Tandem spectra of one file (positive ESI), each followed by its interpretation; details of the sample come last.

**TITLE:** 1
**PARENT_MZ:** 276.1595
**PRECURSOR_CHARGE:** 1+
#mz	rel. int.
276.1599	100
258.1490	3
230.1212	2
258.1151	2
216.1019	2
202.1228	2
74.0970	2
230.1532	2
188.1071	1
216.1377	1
Ion formula C16H22NO3+; adduct and structure open. Retention 107 s.
Fragment ions: 276.1599: C16H22NO3+ (precursor) | 258.1490: C16H20NO2+ | 216.1019: C13H14NO2+ | 202.1228: C13H16NO+ | 188.1071: C12H14NO+ | 74.0970: C4H12N+

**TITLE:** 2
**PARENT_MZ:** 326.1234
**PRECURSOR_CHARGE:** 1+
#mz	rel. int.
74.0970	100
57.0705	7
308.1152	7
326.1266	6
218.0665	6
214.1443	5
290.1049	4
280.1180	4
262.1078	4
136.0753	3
Likely formula C15H19NO7 ([M+H]+, ion C15H20NO7+). Retention 108 s.
Fragment ions: 326.1266: C15H20NO7+ (precursor) | 218.0665: C8H12NO6+ | 74.0970: C4H12N+ | 57.0705: C4H9+

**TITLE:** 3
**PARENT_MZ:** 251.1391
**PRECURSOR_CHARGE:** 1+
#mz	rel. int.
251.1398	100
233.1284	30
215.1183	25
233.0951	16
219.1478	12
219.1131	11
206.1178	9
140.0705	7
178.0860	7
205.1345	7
Ion formula C13H19N2O3+; adduct and structure open. Retention 109 s.
Fragment ions: 251.1398: C13H19N2O3+ (precursor) | 233.1284: C13H17N2O2+ | 219.1131: C12H15N2O2+ | 215.1183: C13H15N2O+ | 206.1178: C12H16NO2+ | 205.1345: C12H17N2O+ | 178.0860: C10H12NO2+ | 140.0705: C7H10NO2+

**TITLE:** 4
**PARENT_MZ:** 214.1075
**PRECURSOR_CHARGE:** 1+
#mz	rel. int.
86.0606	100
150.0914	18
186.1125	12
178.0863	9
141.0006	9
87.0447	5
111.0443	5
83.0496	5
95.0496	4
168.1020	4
Ion formula C10H16NO4+; adduct and structure open. Class: Carboxylic acids and derivatives. Retention 110 s.
Fragment ions: 186.1125: C9H16NO3+ | 178.0863: C10H12NO2+ | 168.1020: C9H14NO2+ | 150.0914: C9H12NO+ | 111.0443: C6H7O2+ | 95.0496: C6H7O+ | 87.0447: C4H7O2+ | 86.0606: C4H8NO+ | 83.0496: C5H7O+

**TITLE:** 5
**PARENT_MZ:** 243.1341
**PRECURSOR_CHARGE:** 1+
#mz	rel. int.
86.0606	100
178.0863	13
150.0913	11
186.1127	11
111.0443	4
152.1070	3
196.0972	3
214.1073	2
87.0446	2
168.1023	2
Ion formula C11H19N2O4+; adduct and structure open. Retention 111 s.
Fragment ions: 186.1127: C9H16NO3+ | 178.0863: C10H12NO2+ | 150.0913: C9H12NO+ | 86.0606: C4H8NO+

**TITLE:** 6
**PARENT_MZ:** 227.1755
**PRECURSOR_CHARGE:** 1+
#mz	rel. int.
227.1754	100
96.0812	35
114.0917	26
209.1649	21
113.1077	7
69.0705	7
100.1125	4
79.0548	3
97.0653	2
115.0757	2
Ion formula C12H23N2O2+; adduct and structure open. Retention 112 s.
Fragment ions: 227.1754: C12H23N2O2+ (precursor) | 209.1649: C12H21N2O+ | 115.0757: C6H11O2+ | 114.0917: C6H12NO+ | 113.1077: C6H13N2+ | 100.1125: C6H14N+ | 97.0653: C6H9O+ | 96.0812: C6H10N+ | 79.0548: C6H7+ | 69.0705: C5H9+

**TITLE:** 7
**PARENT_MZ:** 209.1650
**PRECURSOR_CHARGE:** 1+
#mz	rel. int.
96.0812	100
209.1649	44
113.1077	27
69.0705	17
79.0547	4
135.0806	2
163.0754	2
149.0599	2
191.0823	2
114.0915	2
Ion formula C12H21N2O+; adduct and structure open. Retention 114 s.
Fragment ions: 209.1649: C12H21N2O+ (precursor) | 113.1077: C6H13N2+ | 96.0812: C6H10N+ | 79.0547: C6H7+ | 69.0705: C5H9+
Chance of each structure for C12H20N2O [M+H]+: 1-(3,4,5,6-tetrahydro-2H-azepin-7-yl)azepan-2-one, O=C1CCCCCN1C1=NCCCCC1, p=0.12 | none of these, p=0.88

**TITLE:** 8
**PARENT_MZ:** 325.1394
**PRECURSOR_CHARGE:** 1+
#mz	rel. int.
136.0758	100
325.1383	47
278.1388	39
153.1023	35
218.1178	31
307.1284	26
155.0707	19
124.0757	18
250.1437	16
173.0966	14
Ion formula C15H21N2O6+; adduct and structure open. Retention 116 s.
Fragment ions: 325.1383: C15H21N2O6+ (precursor) | 250.1437: C14H20NO3+ | 218.1178: C13H16NO2+ | 173.0966: C12H13O+ | 155.0707: C8H11O3+ | 153.1023: C8H13N2O+ | 136.0758: C8H10NO+ | 124.0757: C7H10NO+

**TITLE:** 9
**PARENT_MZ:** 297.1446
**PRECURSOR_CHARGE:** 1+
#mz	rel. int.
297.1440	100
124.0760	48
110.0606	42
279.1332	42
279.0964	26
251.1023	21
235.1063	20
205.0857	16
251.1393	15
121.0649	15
Ion formula C14H21N2O5+; adduct and structure open. Retention 117 s.
Fragment ions: 297.1440: C14H21N2O5+ (precursor) | 251.1393: C13H19N2O3+ | 205.0857: C12H13O3+ | 124.0760: C7H10NO+ | 121.0649: C8H9O+ | 110.0606: C6H8NO+

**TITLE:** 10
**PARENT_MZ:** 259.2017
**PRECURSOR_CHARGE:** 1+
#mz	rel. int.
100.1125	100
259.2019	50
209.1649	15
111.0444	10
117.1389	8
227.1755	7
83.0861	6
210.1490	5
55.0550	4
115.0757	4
Likely formula C13H26N2O3 ([M+H]+, ion C13H27N2O3+). Retention 119 s.
Fragment ions: 259.2019: C13H27N2O3+ (precursor) | 227.1755: C12H23N2O2+ | 210.1490: C12H20NO2+ | 209.1649: C12H21N2O+ | 117.1389: C6H17N2+ | 115.0757: C6H11O2+ | 111.0444: C6H7O2+ | 100.1125: C6H14N+ | 83.0861: C6H11+ | 55.0550: C4H7+
Chance of each structure for C13H26N2O3 [M+H]+: methyl 6-(6-aminohexylamino)-6-oxohexanoate, COC(=O)CCCCC(=O)NCCCCCCN, p=0.45 | 7-(6-aminohexylamino)-7-oxoheptanoic acid, NCCCCCCNC(=O)CCCCCC(=O)O, p=0.18 | none of these, p=0.37

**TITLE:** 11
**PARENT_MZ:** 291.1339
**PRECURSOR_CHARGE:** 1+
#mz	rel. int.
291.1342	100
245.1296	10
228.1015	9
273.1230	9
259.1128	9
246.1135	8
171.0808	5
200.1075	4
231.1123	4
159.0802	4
Ion formula C15H19N2O4+; adduct and structure open. Retention 120 s.
Fragment ions: 291.1342: C15H19N2O4+ (precursor) | 246.1135: C14H16NO3+ | 245.1296: C14H17N2O2+ | 200.1075: C13H14NO+ | 171.0808: C12H11O+ | 159.0802: C11H11O+

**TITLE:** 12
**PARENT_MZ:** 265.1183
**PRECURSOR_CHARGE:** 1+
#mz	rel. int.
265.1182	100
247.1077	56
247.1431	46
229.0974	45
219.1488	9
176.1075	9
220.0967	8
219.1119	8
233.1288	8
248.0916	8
Ion formula C13H17N2O4+; adduct and structure open. Retention 121 s.
Fragment ions: 265.1182: C13H17N2O4+ (precursor) | 248.0916: C13H14NO4+ | 247.1077: C13H15N2O3+ | 229.0974: C13H13N2O2+ | 220.0967: C12H14NO3+ | 176.1075: C11H14NO+

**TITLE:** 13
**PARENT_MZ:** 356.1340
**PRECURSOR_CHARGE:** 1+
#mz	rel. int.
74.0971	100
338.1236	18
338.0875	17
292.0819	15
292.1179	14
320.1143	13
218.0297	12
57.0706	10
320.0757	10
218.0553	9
Ion formula C16H22NO8+; adduct and structure open. Retention 123 s.
Fragment ions: 338.1236: C16H20NO7+ | 320.1143: C16H18NO6+ | 292.1179: C15H18NO5+ | 292.0819: C14H14NO6+ | 218.0297: C7H8NO7+ | 74.0971: C4H12N+ | 57.0706: C4H9+

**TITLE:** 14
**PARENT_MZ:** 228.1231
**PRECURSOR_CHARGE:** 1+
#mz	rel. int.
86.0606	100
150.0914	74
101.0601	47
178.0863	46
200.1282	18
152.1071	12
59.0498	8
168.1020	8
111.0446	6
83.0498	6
Ion formula C11H18NO4+; adduct and structure open. Retention 124 s.
Fragment ions: 200.1282: C10H18NO3+ | 178.0863: C10H12NO2+ | 168.1020: C9H14NO2+ | 152.1071: C9H14NO+ | 150.0914: C9H12NO+ | 111.0446: C6H7O2+ | 101.0601: C5H9O2+ | 86.0606: C4H8NO+ | 83.0498: C5H7O+ | 59.0498: C3H7O+

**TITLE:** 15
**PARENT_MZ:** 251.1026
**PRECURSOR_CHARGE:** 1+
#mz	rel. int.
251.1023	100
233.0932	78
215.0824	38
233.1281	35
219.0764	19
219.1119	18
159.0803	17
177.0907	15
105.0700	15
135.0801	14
Ion formula C12H15N2O4+; adduct and structure open. Retention 125 s.
Fragment ions: 251.1023: C12H15N2O4+ (precursor) | 233.0932: C12H13N2O3+ | 219.0764: C11H11N2O3+ | 215.0824: C12H11N2O2+ | 177.0907: C11H13O2+ | 159.0803: C11H11O+ | 135.0801: C9H11O+ | 105.0700: C8H9+

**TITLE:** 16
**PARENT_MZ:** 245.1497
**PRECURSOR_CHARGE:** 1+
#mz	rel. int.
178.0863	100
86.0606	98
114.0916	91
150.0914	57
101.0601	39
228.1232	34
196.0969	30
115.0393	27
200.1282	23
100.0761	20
Ion formula C11H21N2O4+; adduct and structure open. Retention 126 s.
Fragment ions: 228.1232: C11H18NO4+ | 200.1282: C10H18NO3+ | 196.0969: C10H14NO3+ | 178.0863: C10H12NO2+ | 150.0914: C9H12NO+ | 115.0393: C5H7O3+ | 114.0916: C6H12NO+ | 101.0601: C5H9O2+ | 100.0761: C5H10NO+ | 86.0606: C4H8NO+

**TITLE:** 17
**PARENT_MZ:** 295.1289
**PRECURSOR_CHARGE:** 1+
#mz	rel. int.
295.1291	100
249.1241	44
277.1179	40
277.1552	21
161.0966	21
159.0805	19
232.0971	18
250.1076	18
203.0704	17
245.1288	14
Ion formula C14H19N2O5+; adduct and structure open. Retention 126 s.
Fragment ions: 295.1291: C14H19N2O5+ (precursor) | 250.1076: C13H16NO4+ | 249.1241: C13H17N2O3+ | 232.0971: C13H14NO3+ | 203.0704: C12H11O3+ | 161.0966: C11H13O+ | 159.0805: C11H11O+

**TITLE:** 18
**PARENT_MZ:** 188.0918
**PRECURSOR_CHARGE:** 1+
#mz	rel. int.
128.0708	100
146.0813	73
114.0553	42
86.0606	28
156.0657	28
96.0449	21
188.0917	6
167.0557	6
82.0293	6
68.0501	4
Likely formula C8H13NO4 ([M+H]+, ion C8H14NO4+). Retention 128 s.
Fragment ions: 188.0917: C8H14NO4+ (precursor) | 156.0657: C7H10NO3+ | 146.0813: C6H12NO3+ | 128.0708: C6H10NO2+ | 114.0553: C5H8NO2+ | 96.0449: C5H6NO+ | 86.0606: C4H8NO+ | 82.0293: C4H4NO+ | 68.0501: C4H6N+
Chance of each structure for C8H13NO4 [M+H]+: methyl (2S,4R)-1-acetyl-4-hydroxypyrrolidine-2-carboxylate, COC(=O)C1CC(O)CN1C(C)=O, p=0.09 | methyl (Z)-2-acetamido-4-methoxybut-2-enoate, COCC=C(NC(C)=O)C(=O)OC, p=0.06 | none of these, p=0.85

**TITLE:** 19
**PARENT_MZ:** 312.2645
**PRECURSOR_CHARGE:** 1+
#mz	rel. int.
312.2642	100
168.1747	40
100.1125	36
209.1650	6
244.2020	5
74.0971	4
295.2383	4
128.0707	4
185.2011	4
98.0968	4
Ion formula C17H34N3O2+; adduct and structure open. Retention 128 s.
Fragment ions: 312.2642: C17H34N3O2+ (precursor) | 295.2383: C17H31N2O2+ | 244.2020: C12H26N3O2+ | 209.1650: C12H21N2O+ | 185.2011: C11H25N2+ | 168.1747: C11H22N+ | 128.0707: C6H10NO2+ | 100.1125: C6H14N+ | 98.0968: C6H12N+ | 74.0971: C4H12N+

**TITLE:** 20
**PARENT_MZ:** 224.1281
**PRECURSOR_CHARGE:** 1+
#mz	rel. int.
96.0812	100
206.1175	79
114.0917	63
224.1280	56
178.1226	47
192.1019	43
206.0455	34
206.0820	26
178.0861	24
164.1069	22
Ion formula C12H18NO3+; adduct and structure open. Retention 130 s.
Fragment ions: 224.1280: C12H18NO3+ (precursor) | 206.1175: C12H16NO2+ | 192.1019: C11H14NO2+ | 178.1226: C11H16NO+ | 178.0861: C10H12NO2+ | 164.1069: C10H14NO+ | 114.0917: C6H12NO+ | 96.0812: C6H10N+

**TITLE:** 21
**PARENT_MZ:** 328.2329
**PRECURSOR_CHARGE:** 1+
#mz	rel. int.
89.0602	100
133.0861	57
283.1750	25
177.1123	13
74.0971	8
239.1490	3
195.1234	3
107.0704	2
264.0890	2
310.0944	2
Likely formula C14H30O7 ([M+NH4]+, ion C14H34NO7+). Retention 130 s.
Fragment ions: 177.1123: C8H17O4+ | 133.0861: C6H13O3+ | 89.0602: C4H9O2+
Chance of each structure for C14H30O7 [M+NH4]+: CCOCCOCCOCCOCCOCCOCCO, p=0.48 | CCC(O)COCCOCCOCCOCCOCCO, p=0.03 | none of these, p=0.49

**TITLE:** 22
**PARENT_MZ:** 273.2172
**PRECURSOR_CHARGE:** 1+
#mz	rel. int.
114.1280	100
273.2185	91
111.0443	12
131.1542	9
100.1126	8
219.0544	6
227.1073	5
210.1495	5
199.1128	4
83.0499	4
Likely formula C14H28N2O3 ([M+H]+, ion C14H29N2O3+). Retention 130 s.
Fragment ions: 273.2185: C14H29N2O3+ (precursor) | 210.1495: C12H20NO2+ | 131.1542: C7H19N2+ | 114.1280: C7H16N+ | 111.0443: C6H7O2+ | 100.1126: C6H14N+ | 83.0499: C5H7O+
Chance of each structure for C14H28N2O3 [M+H]+: CNCCCCCCNC(=O)CCCCCC(=O)O (in silico), p=0.14 | none of these, p=0.86

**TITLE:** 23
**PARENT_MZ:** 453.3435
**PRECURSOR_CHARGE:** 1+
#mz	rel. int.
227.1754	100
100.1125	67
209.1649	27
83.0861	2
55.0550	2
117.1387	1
Ion formula C24H45N4O4+; adduct and structure open. Retention 133 s.
Fragment ions: 227.1754: C12H23N2O2+ | 209.1649: C12H21N2O+ | 100.1125: C6H14N+

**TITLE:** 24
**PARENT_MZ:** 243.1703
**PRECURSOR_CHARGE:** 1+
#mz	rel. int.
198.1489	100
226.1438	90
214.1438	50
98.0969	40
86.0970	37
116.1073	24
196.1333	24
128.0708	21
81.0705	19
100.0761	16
Ion formula C12H23N2O3+; adduct and structure open. Retention 136 s.
Fragment ions: 226.1438: C12H20NO3+ | 214.1438: C11H20NO3+ | 198.1489: C11H20NO2+ | 196.1333: C11H18NO2+ | 128.0708: C6H10NO2+ | 116.1073: C6H14NO+ | 100.0761: C5H10NO+ | 98.0969: C6H12N+ | 86.0970: C5H12N+ | 81.0705: C6H9+

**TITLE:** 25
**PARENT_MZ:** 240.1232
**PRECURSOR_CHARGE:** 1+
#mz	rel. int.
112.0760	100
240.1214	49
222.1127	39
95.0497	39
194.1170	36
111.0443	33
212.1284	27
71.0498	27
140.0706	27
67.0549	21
Ion formula C12H18NO4+; adduct and structure open. Retention 137 s.
Fragment ions: 240.1214: C12H18NO4+ (precursor) | 222.1127: C12H16NO3+ | 212.1284: C11H18NO3+ | 140.0706: C7H10NO2+ | 112.0760: C6H10NO+ | 111.0443: C6H7O2+ | 95.0497: C6H7O+ | 71.0498: C4H7O+ | 67.0549: C5H7+

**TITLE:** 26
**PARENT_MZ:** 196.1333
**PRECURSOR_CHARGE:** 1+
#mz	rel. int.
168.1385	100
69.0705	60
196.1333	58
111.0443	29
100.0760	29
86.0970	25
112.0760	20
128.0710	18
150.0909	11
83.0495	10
Ion formula C11H18NO2+; adduct and structure open. Retention 138 s.
Fragment ions: 196.1333: C11H18NO2+ (precursor) | 168.1385: C10H18NO+ | 150.0909: C9H12NO+ | 128.0710: C6H10NO2+ | 112.0760: C6H10NO+ | 111.0443: C6H7O2+ | 100.0760: C5H10NO+ | 86.0970: C5H12N+ | 83.0495: C5H7O+ | 69.0705: C5H9+

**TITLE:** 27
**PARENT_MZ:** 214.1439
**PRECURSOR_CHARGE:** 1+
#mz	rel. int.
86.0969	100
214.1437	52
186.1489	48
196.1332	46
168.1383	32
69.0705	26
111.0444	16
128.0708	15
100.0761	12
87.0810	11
Ion formula C11H20NO3+; adduct and structure open. Retention 138 s.
Fragment ions: 214.1437: C11H20NO3+ (precursor) | 196.1332: C11H18NO2+ | 186.1489: C10H20NO2+ | 168.1383: C10H18NO+ | 128.0708: C6H10NO2+ | 111.0444: C6H7O2+ | 100.0761: C5H10NO+ | 87.0810: C5H11O+ | 86.0969: C5H12N+ | 69.0705: C5H9+

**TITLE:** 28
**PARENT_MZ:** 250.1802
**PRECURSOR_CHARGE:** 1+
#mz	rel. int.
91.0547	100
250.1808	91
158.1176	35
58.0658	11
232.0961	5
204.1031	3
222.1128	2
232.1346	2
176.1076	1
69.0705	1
Likely formula C15H24NO2 ([M]+, ion C15H24NO2+). Retention 139 s.
Fragment ions: 250.1808: C15H24NO2+ (precursor) | 158.1176: C8H16NO2+ | 91.0547: C7H7+ | 58.0658: C3H8N+
Chance of each structure: C[N+](C)(CCCCCC(=O)O)Cc1ccccc1 as [M]+ (in silico), p=0.21 | 8-(benzylamino)octanoic acid, O=C(O)CCCCCCCNCc1ccccc1 as [M+H]+, p=0.03 | none of these, p=0.76

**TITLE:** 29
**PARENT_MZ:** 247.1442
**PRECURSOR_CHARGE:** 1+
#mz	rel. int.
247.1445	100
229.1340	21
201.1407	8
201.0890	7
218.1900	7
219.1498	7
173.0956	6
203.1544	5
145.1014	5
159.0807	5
Ion formula C14H19N2O2+; adduct and structure open. Retention 139 s.
Fragment ions: 247.1445: C14H19N2O2+ (precursor) | 229.1340: C14H17N2O+ | 219.1498: C13H19N2O+ | 203.1544: C13H19N2+ | 159.0807: C11H11O+ | 145.1014: C11H13+

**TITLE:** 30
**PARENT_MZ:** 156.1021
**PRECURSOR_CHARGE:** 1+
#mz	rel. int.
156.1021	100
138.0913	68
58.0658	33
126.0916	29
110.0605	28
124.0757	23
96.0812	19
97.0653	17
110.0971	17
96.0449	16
Ion formula C8H14NO2+; adduct and structure open. Retention 140 s.
Fragment ions: 156.1021: C8H14NO2+ (precursor) | 138.0913: C8H12NO+ | 126.0916: C7H12NO+ | 124.0757: C7H10NO+ | 110.0971: C7H12N+ | 110.0605: C6H8NO+ | 97.0653: C6H9O+ | 96.0812: C6H10N+ | 96.0449: C5H6NO+ | 58.0658: C3H8N+

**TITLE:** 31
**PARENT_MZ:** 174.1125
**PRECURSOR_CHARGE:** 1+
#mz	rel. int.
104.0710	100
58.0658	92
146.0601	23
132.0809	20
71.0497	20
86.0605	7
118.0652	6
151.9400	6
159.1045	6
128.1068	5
Likely formula C8H15NO3 ([M+H]+, ion C8H16NO3+). Class: Carboxylic acids and derivatives. Retention 141 s.
Fragment ions: 128.1068: C7H14NO+ | 104.0710: C4H10NO2+ | 86.0605: C4H8NO+ | 71.0497: C4H7O+ | 58.0658: C3H8N+

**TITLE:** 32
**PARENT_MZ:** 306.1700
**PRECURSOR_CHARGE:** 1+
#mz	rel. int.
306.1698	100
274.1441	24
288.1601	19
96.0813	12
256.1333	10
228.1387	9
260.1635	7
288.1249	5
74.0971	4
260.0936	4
Likely formula C17H23NO4 ([M+H]+, ion C17H24NO4+). Retention 142 s.
Fragment ions: 306.1698: C17H24NO4+ (precursor) | 288.1601: C17H22NO3+ | 274.1441: C16H20NO3+ | 256.1333: C16H18NO2+ | 228.1387: C15H18NO+ | 96.0813: C6H10N+ | 74.0971: C4H12N+

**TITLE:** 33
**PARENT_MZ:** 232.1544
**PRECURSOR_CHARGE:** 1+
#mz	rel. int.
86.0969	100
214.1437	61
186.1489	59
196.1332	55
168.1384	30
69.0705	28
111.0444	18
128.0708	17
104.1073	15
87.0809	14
Ion formula C11H22NO4+; adduct and structure open. Retention 142 s.
Fragment ions: 214.1437: C11H20NO3+ | 196.1332: C11H18NO2+ | 186.1489: C10H20NO2+ | 168.1384: C10H18NO+ | 128.0708: C6H10NO2+ | 111.0444: C6H7O2+ | 104.1073: C5H14NO+ | 87.0809: C5H11O+ | 86.0969: C5H12N+ | 69.0705: C5H9+

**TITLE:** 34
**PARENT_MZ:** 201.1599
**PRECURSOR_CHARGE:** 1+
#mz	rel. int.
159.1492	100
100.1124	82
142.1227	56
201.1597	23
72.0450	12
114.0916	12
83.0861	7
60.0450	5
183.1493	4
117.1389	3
N,n'-diacetyl-1,6-diaminohexane, C10H20N2O2, [M+H]+, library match (level 2). SMILES CC(=O)NCCCCCCNC(C)=O Stereochemistry is not determined. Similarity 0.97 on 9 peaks. Retention 142 s.
Fragment ions: 201.1597: C10H21N2O2+ (precursor) | 183.1493: C10H19N2O+ | 159.1492: C8H19N2O+ | 142.1227: C8H16NO+ from *CCCCCCNC(C)=O | 117.1389: C6H17N2+ | 100.1124: C6H14N+ | 83.0861: C6H11+ | 72.0450: C3H6NO+ | 60.0450: C2H6NO+

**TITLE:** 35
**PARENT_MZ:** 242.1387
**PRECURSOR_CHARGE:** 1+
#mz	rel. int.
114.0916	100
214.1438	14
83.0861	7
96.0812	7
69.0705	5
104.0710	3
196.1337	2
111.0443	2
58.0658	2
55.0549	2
Ion formula C12H20NO4+; adduct and structure open. Retention 142 s.
Fragment ions: 214.1438: C11H20NO3+ | 114.0916: C6H12NO+ | 96.0812: C6H10N+ | 83.0861: C6H11+ | 69.0705: C5H9+

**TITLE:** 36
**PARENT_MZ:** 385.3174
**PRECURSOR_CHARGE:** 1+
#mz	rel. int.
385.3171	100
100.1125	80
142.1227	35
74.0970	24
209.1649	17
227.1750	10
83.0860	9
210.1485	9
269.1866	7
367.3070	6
Likely formula C20H40N4O3 ([M+H]+, ion C20H41N4O3+). Retention 144 s.
Fragment ions: 385.3171: C20H41N4O3+ (precursor) | 367.3070: C20H39N4O2+ | 269.1866: C14H25N2O3+ | 210.1485: C10H18N4O+• | 209.1649: C12H21N2O+ | 142.1227: C8H16NO+ | 100.1125: C6H14N+ | 83.0860: C6H11+ | 74.0970: C4H12N+

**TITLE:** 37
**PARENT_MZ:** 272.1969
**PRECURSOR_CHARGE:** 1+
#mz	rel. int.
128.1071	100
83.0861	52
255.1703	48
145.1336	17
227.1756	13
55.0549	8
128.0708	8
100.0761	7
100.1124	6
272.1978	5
Ion formula C13H26N3O3+; adduct and structure open. Class: Carboxylic acids and derivatives. Retention 145 s.
Fragment ions: 272.1978: C13H26N3O3+ (precursor) | 255.1703: C13H23N2O3+ | 227.1756: C12H23N2O2+ | 145.1336: C7H17N2O+ | 128.1071: C7H14NO+ | 128.0708: C6H10NO2+ | 100.1124: C6H14N+ | 100.0761: C5H10NO+ | 83.0861: C6H11+ | 55.0549: C4H7+

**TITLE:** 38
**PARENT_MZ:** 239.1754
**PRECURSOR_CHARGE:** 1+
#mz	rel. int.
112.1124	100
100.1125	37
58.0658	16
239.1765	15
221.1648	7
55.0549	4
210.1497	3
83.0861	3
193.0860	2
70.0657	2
Ion formula C13H23N2O2+; adduct and structure open. Retention 145 s.
Fragment ions: 239.1765: C13H23N2O2+ (precursor) | 221.1648: C13H21N2O+ | 112.1124: C7H14N+ | 100.1125: C6H14N+ | 58.0658: C3H8N+

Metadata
Source given for the study: environmental samples
Mass spectrometer: Q Exactive HF
Study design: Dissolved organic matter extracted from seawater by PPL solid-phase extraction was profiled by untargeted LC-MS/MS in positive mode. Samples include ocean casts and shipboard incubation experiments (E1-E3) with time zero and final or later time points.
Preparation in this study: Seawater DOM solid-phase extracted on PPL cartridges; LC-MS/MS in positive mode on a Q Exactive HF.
Run details: setting: incubation experiment E2; extract: PPL solid-phase extraction; method: LC-MS/MS positive mode, Q Exactive HF; material: seawater dissolved organic matter
Dataset: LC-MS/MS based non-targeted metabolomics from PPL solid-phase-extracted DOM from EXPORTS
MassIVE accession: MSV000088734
